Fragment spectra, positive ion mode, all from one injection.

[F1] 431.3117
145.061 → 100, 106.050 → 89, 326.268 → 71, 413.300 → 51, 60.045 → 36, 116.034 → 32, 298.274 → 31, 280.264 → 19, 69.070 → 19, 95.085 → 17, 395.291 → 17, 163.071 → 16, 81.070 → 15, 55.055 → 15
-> Likely formula C22H42N2O6 ([M+H]+, ion C22H43N2O6+). Class: Carboxylic acids and derivatives. (p = 0.97). Eluted at 7.5 min.
Possible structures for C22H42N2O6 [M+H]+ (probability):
30% N-3-hydroxy-13-methyl-hexadecanoyl glycyl-serine, CC(C)CCCCCCCCCCCC(O)CC(=O)NCC(=O)NC(CO)C(=O)O
3% CCCCCCCCCCCCCCC(O)CC(=O)NCC(=O)NC(CO)C(=O)O (in silico)
3% CCCC(C)CCCCCCCCCC(O)CC(=O)NCC(=O)NC(CO)C(=O)O
64% not listed
Annotated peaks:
m/z 55.055 C4H7+
m/z 60.045 C2H6NO+
m/z 69.070 C5H9+
m/z 81.070 C6H9+
m/z 95.085 C7H11+
m/z 106.050 C3H8NO3+
m/z 116.034 C4H6NO3+
m/z 145.061 C5H9N2O3+
m/z 163.071 C5H11N2O4+
m/z 280.264 C18H34NO+
m/z 298.274 C18H36NO2+
m/z 326.268 C19H36NO3+
m/z 413.300 C22H41N2O5+ loss of H2O

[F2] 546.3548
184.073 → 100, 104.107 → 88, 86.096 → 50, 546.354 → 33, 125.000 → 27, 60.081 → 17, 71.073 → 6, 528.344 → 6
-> lysophosphatidylcholine; LPC 20:3; C28H52NO7P; [M+H]+. Eluted at 7.5 min.
Annotated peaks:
m/z 60.081 C3H10N+
m/z 86.096 C5H12N+
m/z 104.107 C5H14NO+
m/z 125.000 C2H6O4P+
m/z 184.073 C5H15NO4P+
m/z 528.344 C28H51NO6P+ loss of H2O
m/z 546.354 C28H53NO7P+ precursor

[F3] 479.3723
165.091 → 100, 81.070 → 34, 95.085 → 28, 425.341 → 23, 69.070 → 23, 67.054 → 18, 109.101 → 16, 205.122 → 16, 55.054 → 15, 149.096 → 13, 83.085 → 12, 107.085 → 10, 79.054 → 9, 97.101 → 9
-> Ion formula C29H51O5+; adduct and structure open. Class: Prenol lipids. (p = 1.00). Eluted at 7.5 min.
Annotated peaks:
m/z 55.054 C4H7+
m/z 67.054 C5H7+
m/z 69.070 C5H9+
m/z 79.054 C6H7+
m/z 81.070 C6H9+
m/z 83.085 C6H11+
m/z 95.085 C7H11+
m/z 97.101 C7H13+
m/z 107.085 C8H11+
m/z 109.101 C8H13+
m/z 149.096 C10H13O+
m/z 165.091 C10H13O2+
m/z 205.122 C13H17O2+
m/z 425.341 C29H45O2+ loss of 3 H2O

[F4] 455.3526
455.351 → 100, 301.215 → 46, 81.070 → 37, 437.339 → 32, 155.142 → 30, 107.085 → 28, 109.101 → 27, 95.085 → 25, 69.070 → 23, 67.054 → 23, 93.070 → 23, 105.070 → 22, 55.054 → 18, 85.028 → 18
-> Ion formula C30H47O3+; adduct and structure open. (p = 1.00). Eluted at 7.6 min.
Annotated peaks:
m/z 55.054 C4H7+
m/z 67.054 C5H7+
m/z 69.070 C5H9+
m/z 81.070 C6H9+
m/z 85.028 C4H5O2+
m/z 93.070 C7H9+
m/z 95.085 C7H11+
m/z 105.070 C8H9+
m/z 107.085 C8H11+
m/z 109.101 C8H13+
m/z 155.142 C10H19O+
m/z 301.215 C20H29O2+
m/z 455.351 C30H47O3+ precursor

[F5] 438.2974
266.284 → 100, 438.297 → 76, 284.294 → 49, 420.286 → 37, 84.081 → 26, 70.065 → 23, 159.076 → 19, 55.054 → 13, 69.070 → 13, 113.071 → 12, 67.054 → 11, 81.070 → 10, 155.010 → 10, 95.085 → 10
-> Tentative: LPE O-16:1 (C21H44NO6P, [M+H]+). Class: ether lysophosphatidylethanolamine. Eluted at 7.6 min.
Annotated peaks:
m/z 81.070 C6H9+
m/z 84.081 C5H10N+
m/z 95.085 C7H11+
m/z 155.010 C3H8O5P+
m/z 266.284 C18H36N+
m/z 284.294 C18H38NO+
m/z 420.286 C21H43NO5P+ loss of H2O
m/z 438.297 C21H45NO6P+ precursor

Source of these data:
Organism: Mus musculus
Acquired on: Q Exactive
Data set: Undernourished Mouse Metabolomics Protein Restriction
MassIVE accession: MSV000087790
